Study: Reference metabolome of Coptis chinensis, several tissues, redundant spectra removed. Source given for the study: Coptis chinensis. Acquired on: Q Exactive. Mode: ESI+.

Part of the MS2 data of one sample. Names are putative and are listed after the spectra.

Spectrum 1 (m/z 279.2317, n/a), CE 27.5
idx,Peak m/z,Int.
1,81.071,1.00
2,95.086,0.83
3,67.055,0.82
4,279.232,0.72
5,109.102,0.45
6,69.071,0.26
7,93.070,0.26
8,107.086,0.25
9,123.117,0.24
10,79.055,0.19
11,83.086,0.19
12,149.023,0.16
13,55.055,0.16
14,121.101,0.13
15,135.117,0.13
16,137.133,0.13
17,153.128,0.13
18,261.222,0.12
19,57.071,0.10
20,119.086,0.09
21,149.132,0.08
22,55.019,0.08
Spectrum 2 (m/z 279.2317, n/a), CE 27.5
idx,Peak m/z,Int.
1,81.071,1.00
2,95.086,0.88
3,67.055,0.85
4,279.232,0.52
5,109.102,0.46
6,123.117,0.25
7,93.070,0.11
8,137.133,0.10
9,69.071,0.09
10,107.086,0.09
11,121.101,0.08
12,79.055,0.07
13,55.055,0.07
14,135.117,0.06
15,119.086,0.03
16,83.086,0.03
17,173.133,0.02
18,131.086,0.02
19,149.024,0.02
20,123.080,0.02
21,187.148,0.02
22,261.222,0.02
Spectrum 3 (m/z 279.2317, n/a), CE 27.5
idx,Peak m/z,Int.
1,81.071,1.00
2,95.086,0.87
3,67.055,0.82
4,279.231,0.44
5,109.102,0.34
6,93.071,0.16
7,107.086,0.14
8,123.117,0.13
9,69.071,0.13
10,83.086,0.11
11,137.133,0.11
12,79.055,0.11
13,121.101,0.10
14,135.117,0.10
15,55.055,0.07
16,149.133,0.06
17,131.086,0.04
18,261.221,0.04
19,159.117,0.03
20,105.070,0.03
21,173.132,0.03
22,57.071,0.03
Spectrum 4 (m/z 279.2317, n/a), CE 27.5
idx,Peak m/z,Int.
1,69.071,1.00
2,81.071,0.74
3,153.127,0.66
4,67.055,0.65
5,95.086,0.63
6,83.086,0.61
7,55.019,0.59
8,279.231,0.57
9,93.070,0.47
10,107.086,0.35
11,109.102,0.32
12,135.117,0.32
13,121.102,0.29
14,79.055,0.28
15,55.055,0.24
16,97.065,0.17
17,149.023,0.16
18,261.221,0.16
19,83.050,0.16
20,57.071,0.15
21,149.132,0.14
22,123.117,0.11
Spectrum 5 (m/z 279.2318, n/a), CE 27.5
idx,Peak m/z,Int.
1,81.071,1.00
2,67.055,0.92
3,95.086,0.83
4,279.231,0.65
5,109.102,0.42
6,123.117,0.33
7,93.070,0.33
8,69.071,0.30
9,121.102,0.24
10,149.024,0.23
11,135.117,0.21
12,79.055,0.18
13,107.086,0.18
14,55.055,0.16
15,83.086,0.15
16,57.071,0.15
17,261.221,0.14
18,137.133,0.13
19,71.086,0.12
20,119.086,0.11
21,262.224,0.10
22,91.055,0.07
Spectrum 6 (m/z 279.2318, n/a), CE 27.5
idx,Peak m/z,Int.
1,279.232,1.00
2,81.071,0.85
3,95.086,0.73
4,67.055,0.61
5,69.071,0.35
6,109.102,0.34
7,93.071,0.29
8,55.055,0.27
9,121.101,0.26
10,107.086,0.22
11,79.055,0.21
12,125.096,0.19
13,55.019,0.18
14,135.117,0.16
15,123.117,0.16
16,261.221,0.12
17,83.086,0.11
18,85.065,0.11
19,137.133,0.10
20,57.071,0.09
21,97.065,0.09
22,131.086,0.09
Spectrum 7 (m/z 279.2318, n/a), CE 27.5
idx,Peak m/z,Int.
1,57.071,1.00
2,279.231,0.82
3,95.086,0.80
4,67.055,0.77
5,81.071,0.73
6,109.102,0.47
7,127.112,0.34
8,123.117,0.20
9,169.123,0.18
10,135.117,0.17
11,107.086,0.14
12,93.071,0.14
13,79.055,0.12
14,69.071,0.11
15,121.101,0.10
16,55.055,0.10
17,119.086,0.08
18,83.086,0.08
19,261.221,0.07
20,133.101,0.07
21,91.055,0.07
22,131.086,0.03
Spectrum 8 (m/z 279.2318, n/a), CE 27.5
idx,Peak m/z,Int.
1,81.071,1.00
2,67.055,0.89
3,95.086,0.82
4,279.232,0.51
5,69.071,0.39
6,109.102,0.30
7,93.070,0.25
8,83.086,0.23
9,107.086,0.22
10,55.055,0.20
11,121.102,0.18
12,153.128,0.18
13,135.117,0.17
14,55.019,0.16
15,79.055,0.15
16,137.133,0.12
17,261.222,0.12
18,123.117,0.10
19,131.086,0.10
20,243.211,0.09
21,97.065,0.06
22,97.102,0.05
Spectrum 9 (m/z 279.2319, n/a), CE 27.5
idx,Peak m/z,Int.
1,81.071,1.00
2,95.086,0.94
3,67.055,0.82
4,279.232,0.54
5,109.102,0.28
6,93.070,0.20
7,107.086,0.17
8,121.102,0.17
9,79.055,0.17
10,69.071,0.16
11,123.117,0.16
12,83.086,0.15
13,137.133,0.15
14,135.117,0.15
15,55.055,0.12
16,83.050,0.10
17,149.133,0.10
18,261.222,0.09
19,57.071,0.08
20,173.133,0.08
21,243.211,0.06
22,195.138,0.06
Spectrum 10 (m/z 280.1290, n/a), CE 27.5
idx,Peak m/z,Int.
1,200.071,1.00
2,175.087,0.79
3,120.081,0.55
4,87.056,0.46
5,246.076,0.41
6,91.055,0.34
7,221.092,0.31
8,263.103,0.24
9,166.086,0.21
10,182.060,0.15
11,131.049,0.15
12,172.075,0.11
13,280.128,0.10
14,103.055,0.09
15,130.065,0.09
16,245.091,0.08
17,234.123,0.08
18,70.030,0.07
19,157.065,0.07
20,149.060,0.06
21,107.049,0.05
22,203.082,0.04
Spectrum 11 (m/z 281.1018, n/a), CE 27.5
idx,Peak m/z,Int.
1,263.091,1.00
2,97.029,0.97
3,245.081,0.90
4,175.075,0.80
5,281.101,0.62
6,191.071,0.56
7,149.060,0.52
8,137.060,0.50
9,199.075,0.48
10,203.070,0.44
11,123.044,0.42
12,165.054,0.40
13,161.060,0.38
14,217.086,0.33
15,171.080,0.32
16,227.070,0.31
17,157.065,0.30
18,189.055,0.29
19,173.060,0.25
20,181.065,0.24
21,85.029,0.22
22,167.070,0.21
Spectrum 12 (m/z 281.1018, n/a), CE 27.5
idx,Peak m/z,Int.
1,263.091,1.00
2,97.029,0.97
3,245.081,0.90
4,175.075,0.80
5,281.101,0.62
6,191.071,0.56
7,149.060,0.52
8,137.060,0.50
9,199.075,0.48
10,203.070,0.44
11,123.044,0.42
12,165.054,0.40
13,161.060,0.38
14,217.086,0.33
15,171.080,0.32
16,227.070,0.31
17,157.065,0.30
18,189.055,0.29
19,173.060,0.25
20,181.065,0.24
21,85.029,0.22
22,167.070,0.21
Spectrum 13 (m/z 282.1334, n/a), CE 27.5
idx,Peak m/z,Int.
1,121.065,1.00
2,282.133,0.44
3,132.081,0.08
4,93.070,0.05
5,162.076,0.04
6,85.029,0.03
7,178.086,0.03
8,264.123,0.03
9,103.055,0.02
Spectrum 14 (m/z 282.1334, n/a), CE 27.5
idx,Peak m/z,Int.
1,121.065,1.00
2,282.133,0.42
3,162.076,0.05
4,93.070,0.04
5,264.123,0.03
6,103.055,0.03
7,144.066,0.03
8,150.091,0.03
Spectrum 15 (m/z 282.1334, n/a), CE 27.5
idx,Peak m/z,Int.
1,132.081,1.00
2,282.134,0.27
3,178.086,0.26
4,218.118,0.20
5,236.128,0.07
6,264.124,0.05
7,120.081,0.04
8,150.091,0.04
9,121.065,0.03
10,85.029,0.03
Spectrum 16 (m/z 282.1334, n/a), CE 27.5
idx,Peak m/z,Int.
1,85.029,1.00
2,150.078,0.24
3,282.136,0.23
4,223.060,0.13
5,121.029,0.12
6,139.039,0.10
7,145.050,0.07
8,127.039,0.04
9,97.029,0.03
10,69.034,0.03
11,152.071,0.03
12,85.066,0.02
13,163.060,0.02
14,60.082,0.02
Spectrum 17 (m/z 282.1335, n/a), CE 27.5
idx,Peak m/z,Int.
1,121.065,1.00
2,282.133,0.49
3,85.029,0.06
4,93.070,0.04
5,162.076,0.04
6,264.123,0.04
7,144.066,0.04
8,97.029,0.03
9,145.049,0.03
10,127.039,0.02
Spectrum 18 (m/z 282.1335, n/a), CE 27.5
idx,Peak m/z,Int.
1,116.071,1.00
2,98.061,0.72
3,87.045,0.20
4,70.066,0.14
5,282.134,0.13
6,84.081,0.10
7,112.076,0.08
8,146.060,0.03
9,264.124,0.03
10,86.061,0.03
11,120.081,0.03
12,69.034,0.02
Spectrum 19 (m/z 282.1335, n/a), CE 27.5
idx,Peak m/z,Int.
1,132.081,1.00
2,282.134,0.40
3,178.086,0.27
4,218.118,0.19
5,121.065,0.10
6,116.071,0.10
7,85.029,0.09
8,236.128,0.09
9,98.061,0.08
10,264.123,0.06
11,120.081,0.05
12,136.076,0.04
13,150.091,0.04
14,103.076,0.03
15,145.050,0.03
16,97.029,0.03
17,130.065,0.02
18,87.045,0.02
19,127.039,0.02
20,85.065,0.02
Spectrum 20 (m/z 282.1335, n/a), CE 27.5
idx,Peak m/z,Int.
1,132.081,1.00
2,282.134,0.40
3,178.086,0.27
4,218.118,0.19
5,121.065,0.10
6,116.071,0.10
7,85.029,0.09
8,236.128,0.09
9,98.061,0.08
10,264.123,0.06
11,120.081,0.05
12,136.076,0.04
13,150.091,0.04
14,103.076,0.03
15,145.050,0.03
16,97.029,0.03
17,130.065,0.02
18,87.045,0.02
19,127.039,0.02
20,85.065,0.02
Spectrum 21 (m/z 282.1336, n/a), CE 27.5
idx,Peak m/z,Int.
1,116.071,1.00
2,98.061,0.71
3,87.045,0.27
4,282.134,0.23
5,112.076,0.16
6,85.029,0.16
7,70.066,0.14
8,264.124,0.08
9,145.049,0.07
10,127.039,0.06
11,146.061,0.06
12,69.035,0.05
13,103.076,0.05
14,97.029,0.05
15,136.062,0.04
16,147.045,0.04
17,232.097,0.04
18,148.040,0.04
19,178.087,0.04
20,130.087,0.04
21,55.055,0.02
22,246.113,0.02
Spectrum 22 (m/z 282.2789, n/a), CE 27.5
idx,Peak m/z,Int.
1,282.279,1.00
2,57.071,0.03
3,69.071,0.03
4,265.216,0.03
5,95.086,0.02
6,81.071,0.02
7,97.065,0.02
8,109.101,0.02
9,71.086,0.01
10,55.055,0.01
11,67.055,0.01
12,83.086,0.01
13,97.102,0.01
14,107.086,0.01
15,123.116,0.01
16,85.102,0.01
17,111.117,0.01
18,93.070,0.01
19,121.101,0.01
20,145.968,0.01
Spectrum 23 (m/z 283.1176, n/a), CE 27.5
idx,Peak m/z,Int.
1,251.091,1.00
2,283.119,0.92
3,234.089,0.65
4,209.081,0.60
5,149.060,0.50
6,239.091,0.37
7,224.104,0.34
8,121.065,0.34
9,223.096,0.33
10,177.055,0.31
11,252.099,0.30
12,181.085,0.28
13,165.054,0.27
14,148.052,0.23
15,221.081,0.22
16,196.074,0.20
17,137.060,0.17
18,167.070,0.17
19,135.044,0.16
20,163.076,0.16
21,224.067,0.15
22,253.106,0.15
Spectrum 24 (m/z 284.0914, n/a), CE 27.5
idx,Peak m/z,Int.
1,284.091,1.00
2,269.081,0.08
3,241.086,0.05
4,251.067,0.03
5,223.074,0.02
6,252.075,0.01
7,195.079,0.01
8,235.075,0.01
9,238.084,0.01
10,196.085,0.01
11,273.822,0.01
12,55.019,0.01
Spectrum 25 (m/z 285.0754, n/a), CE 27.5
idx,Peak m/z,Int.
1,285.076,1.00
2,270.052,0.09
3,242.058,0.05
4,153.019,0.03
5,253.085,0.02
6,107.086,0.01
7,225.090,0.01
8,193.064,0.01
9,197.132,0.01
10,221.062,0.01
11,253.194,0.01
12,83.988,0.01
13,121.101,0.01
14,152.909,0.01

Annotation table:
1 (279.2317): Composition C18H31O2+; not identified further. Likely class: Fatty Acyls.
Fragment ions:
  55.019 C3H3O+
  55.055 C4H7+
  57.071 C4H9+
  67.055 C5H7+
  69.071 C5H9+
  79.055 C6H7+
  81.071 C6H9+
  83.086 C6H11+
  93.070 C7H9+
  95.086 C7H11+
  107.086 C8H11+
  109.102 C8H13+
  119.086 C9H11+
  121.101 C9H13+
  123.117 C9H15+
  135.117 C10H15+
  137.133 C10H17+
  149.132 C11H17+
  153.128 C10H17O+
  261.222 C18H29O+
  279.232 C18H31O2+ (precursor)
2 (279.2317): Composition C18H31O2+; not identified further.
Fragment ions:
  55.055 C4H7+
  67.055 C5H7+
  69.071 C5H9+
  79.055 C6H7+
  81.071 C6H9+
  93.070 C7H9+
  95.086 C7H11+
  107.086 C8H11+
  109.102 C8H13+
  121.101 C9H13+
  123.117 C9H15+
  135.117 C10H15+
  137.133 C10H17+
  279.232 C18H31O2+ (precursor)
3 (279.2317): Composition C18H31O2+; not identified further. Likely class: Fatty Acyls.
Fragment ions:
  55.055 C4H7+
  67.055 C5H7+
  69.071 C5H9+
  79.055 C6H7+
  81.071 C6H9+
  83.086 C6H11+
  93.071 C7H9+
  95.086 C7H11+
  107.086 C8H11+
  109.102 C8H13+
  121.101 C9H13+
  123.117 C9H15+
  135.117 C10H15+
  137.133 C10H17+
  149.133 C11H17+
  279.231 C18H31O2+ (precursor)
4 (279.2317): Composition C18H31O2+; not identified further. Likely class: Fatty Acyls. Estimated probability 1.00.
Fragment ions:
  55.019 C3H3O+
  55.055 C4H7+
  57.071 C4H9+
  67.055 C5H7+
  69.071 C5H9+
  79.055 C6H7+
  81.071 C6H9+
  83.050 C5H7O+
  83.086 C6H11+
  93.070 C7H9+
  95.086 C7H11+
  97.065 C6H9O+
  107.086 C8H11+
  109.102 C8H13+
  121.102 C9H13+
  123.117 C9H15+
  135.117 C10H15+
  149.132 C11H17+
  153.127 C10H17O+
  261.221 C18H29O+
  279.231 C18H31O2+ (precursor)
5 (279.2318): Composition C18H31O2+; not identified further. Estimated probability 1.00.
Fragment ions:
  55.055 C4H7+
  57.071 C4H9+
  67.055 C5H7+
  69.071 C5H9+
  71.086 C5H11+
  79.055 C6H7+
  81.071 C6H9+
  83.086 C6H11+
  91.055 C7H7+
  93.070 C7H9+
  95.086 C7H11+
  107.086 C8H11+
  109.102 C8H13+
  119.086 C9H11+
  121.102 C9H13+
  123.117 C9H15+
  135.117 C10H15+
  137.133 C10H17+
  261.221 C18H29O+
  279.231 C18H31O2+ (precursor)
6 (279.2318): Composition C18H31O2+; not identified further. Likely class: Fatty Acyls.
Fragment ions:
  55.019 C3H3O+
  55.055 C4H7+
  57.071 C4H9+
  67.055 C5H7+
  69.071 C5H9+
  79.055 C6H7+
  81.071 C6H9+
  83.086 C6H11+
  85.065 C5H9O+
  93.071 C7H9+
  95.086 C7H11+
  97.065 C6H9O+
  107.086 C8H11+
  109.102 C8H13+
  121.101 C9H13+
  123.117 C9H15+
  125.096 C8H13O+
  131.086 C10H11+
  135.117 C10H15+
  137.133 C10H17+
  261.221 C18H29O+
  279.232 C18H31O2+ (precursor)
7 (279.2318): Composition C18H31O2+; not identified further.
Fragment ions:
  55.055 C4H7+
  57.071 C4H9+
  67.055 C5H7+
  69.071 C5H9+
  79.055 C6H7+
  81.071 C6H9+
  83.086 C6H11+
  91.055 C7H7+
  93.071 C7H9+
  95.086 C7H11+
  107.086 C8H11+
  109.102 C8H13+
  119.086 C9H11+
  121.101 C9H13+
  123.117 C9H15+
  127.112 C8H15O+
  133.101 C10H13+
  135.117 C10H15+
  169.123 C10H17O2+
  261.221 C18H29O+
  279.231 C18H31O2+ (precursor)
8 (279.2318): Composition C18H31O2+; not identified further. Estimated probability 1.00.
Fragment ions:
  55.019 C3H3O+
  55.055 C4H7+
  67.055 C5H7+
  69.071 C5H9+
  79.055 C6H7+
  81.071 C6H9+
  83.086 C6H11+
  93.070 C7H9+
  95.086 C7H11+
  97.065 C6H9O+
  97.102 C7H13+
  107.086 C8H11+
  109.102 C8H13+
  121.102 C9H13+
  123.117 C9H15+
  131.086 C10H11+
  135.117 C10H15+
  137.133 C10H17+
  153.128 C10H17O+
  243.211 C18H27+
  261.222 C18H29O+
  279.232 C18H31O2+ (precursor)
9 (279.2319): Composition C18H31O2+; not identified further.
Fragment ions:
  55.055 C4H7+
  57.071 C4H9+
  67.055 C5H7+
  69.071 C5H9+
  79.055 C6H7+
  81.071 C6H9+
  83.050 C5H7O+
  83.086 C6H11+
  93.070 C7H9+
  95.086 C7H11+
  107.086 C8H11+
  109.102 C8H13+
  121.102 C9H13+
  123.117 C9H15+
  135.117 C10H15+
  137.133 C10H17+
  149.133 C11H17+
  195.138 C12H19O2+
  243.211 C18H27+
  261.222 C18H29O+
  279.232 C18H31O2+ (precursor)
10 (280.1290): [M+H]+ of asparaginyl-phenylalanine (C13H17N3O4); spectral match. NC(=O)CC(N)C(=O)NC(Cc1ccccc1)C(=O)O.
Fragment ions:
  87.056 C3H7N2O+
  91.055 C7H7+ benzyl/tropylium
  103.055 C8H7+
  107.049 C7H7O+
  120.081 C8H10N+ phenylalanine immonium
  130.065 C9H8N+
  131.049 C9H7O+
  149.060 C9H9O2+
  157.065 C11H9O+
  166.086 C9H12NO2+
  172.075 C11H10NO+
  175.087 C10H11N2O+
  182.060 C12H8NO+
  200.071 C12H10NO2+
  203.082 C11H11N2O2+
  221.092 C11H13N2O3+
  234.123 C12H16N3O2+
  263.103 C13H15N2O4+
  280.128 C13H18N3O4+ (precursor)
11 (281.1018): Composition C14H17O6+; not identified further. Estimated probability 1.00.
Fragment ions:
  85.029 C4H5O2+
  97.029 C5H5O2+
  123.044 C7H7O2+
  137.060 C8H9O2+
  149.060 C9H9O2+
  157.065 C11H9O+
  161.060 C10H9O2+
  165.054 C9H9O3+
  167.070 C9H11O3+
  171.080 C12H11O+
  173.060 C11H9O2+
  175.075 C11H11O2+
  181.065 C13H9O+
  189.055 C11H9O3+
  191.071 C11H11O3+
  199.075 C13H11O2+
  203.070 C12H11O3+
  217.086 C13H13O3+
  227.070 C14H11O3+
  245.081 C14H13O4+
  263.091 C14H15O5+
  281.101 C14H17O6+ (precursor)
12 (281.1018): Composition C14H17O6+; not identified further.
Fragment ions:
  85.029 C4H5O2+
  97.029 C5H5O2+
  123.044 C7H7O2+
  137.060 C8H9O2+
  149.060 C9H9O2+
  157.065 C11H9O+
  161.060 C10H9O2+
  165.054 C9H9O3+
  167.070 C9H11O3+
  171.080 C12H11O+
  173.060 C11H9O2+
  175.075 C11H11O2+
  181.065 C13H9O+
  189.055 C11H9O3+
  191.071 C11H11O3+
  199.075 C13H11O2+
  203.070 C12H11O3+
  217.086 C13H13O3+
  227.070 C14H11O3+
  245.081 C14H13O4+
  263.091 C14H15O5+
  281.101 C14H17O6+ (precursor)
13 (282.1334): Composition C14H20NO5+; not identified further. Estimated probability 1.00.
Fragment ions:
  93.070 C7H9+
  121.065 C8H9O+
  132.081 C9H10N+
  162.076 C6H12NO4+
  282.133 C14H20NO5+ (precursor)
14 (282.1334): Composition C14H20NO5+; not identified further. Estimated probability 1.00.
Fragment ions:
  121.065 C8H9O+
  162.076 C6H12NO4+
  282.133 C14H20NO5+ (precursor)
15 (282.1334): Likely formula C14H19NO5 ([M+H]+, ion C14H20NO5+). Estimated probability 0.99.
Fragment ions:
  132.081 C9H10N+
  178.086 C10H12NO2+
  218.118 C13H16NO2+
  236.128 C13H18NO3+
  264.124 C14H18NO4+
  282.134 C14H20NO5+ (precursor)
16 (282.1334): Composition C14H20NO5+; not identified further. Estimated probability 0.94.
Fragment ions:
  85.029 C4H5O2+
  121.029 C7H5O2+
  139.039 C7H7O3+
  145.050 C6H9O4+
  223.060 C11H11O5+
  282.136 C14H20NO5+ (precursor)
17 (282.1335): Composition C14H20NO5+; not identified further.
Fragment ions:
  85.029 C4H5O2+
  93.070 C7H9+
  121.065 C8H9O+
  162.076 C6H12NO4+
  264.123 C14H18NO4+
  282.133 C14H20NO5+ (precursor)
18 (282.1335): Likely formula C14H19NO5 ([M+H]+, ion C14H20NO5+). Likely class: Carboxylic acids and derivatives. Estimated probability 0.98.
Fragment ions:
  70.066 C4H8N+
  84.081 C5H10N+
  87.045 C4H7O2+
  98.061 C5H8NO+
  112.076 C6H10NO+
  116.071 C5H10NO2+
  282.134 C14H20NO5+ (precursor)
19 (282.1335): Likely formula C14H19NO5 ([M+H]+, ion C14H20NO5+). Likely class: Carboxylic acids and derivatives. Estimated probability 0.99.
Fragment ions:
  85.029 C4H5O2+
  98.061 C5H8NO+
  116.071 C5H10NO2+
  120.081 C8H10N+
  121.065 C8H9O+
  132.081 C9H10N+
  136.076 C8H10NO+
  178.086 C10H12NO2+
  218.118 C13H16NO2+
  236.128 C13H18NO3+
  264.123 C14H18NO4+
  282.134 C14H20NO5+ (precursor)
20 (282.1335): Likely formula C14H19NO5 ([M+H]+, ion C14H20NO5+).
Fragment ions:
  85.029 C4H5O2+
  98.061 C5H8NO+
  116.071 C5H10NO2+
  120.081 C8H10N+
  121.065 C8H9O+
  132.081 C9H10N+
  136.076 C8H10NO+
  178.086 C10H12NO2+
  218.118 C13H16NO2+
  236.128 C13H18NO3+
  264.123 C14H18NO4+
  282.134 C14H20NO5+ (precursor)
21 (282.1336): Likely formula C14H19NO5 ([M+H]+, ion C14H20NO5+). Estimated probability 0.95.
Fragment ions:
  69.035 C4H5O+
  70.066 C4H8N+
  85.029 C4H5O2+
  87.045 C4H7O2+
  97.029 C5H5O2+
  98.061 C5H8NO+
  103.076 C5H11O2+
  112.076 C6H10NO+
  116.071 C5H10NO2+
  127.039 C6H7O3+
  145.049 C6H9O4+
  146.061 C9H8NO+
  147.045 C9H7O2+
  232.097 C13H14NO3+
  264.124 C14H18NO4+
  282.134 C14H20NO5+ (precursor)
22 (282.2789): Composition C18H36NO+; not identified further. Estimated probability 1.00.
Fragment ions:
  55.055 C4H7+
  57.071 C4H9+
  67.055 C5H7+
  69.071 C5H9+
  71.086 C5H11+
  81.071 C6H9+
  83.086 C6H11+
  85.102 C6H13+
  93.070 C7H9+
  95.086 C7H11+
  97.065 C6H9O+
  97.102 C7H13+
  107.086 C8H11+
  109.101 C8H13+
  111.117 C8H15+
  121.101 C9H13+
  123.116 C9H15+
  282.279 C18H36NO+ (precursor)
23 (283.1176): Composition C14H19O6+; not identified further. Estimated probability 1.00.
Fragment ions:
  121.065 C8H9O+
  135.044 C8H7O2+
  137.060 C8H9O2+
  148.052 C9H8O2+•
  149.060 C9H9O2+
  163.076 C10H11O2+
  165.054 C9H9O3+
  167.070 C9H11O3+
  177.055 C10H9O3+
  181.085 C10H13O3+
  196.074 C10H12O4+•
  209.081 C11H13O4+
  221.081 C12H13O4+
  223.096 C12H15O4+
  224.067 C11H12O5+•
  224.104 C12H16O4+•
  234.089 C13H14O4+•
  239.091 C12H15O5+
  251.091 C13H15O5+
  252.099 C13H16O5+•
  253.106 C13H17O5+
  283.119 C14H19O6+ (precursor)
24 (284.0914): Unknown.
25 (285.0754): Best formula C16H12O5 as [M+H]+; not identified further.
Fragment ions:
  153.019 C7H5O4+
  193.064 C14H9O+
  242.058 C14H10O4+•
  270.052 C15H10O5+•
  285.076 C16H13O5+ (precursor)
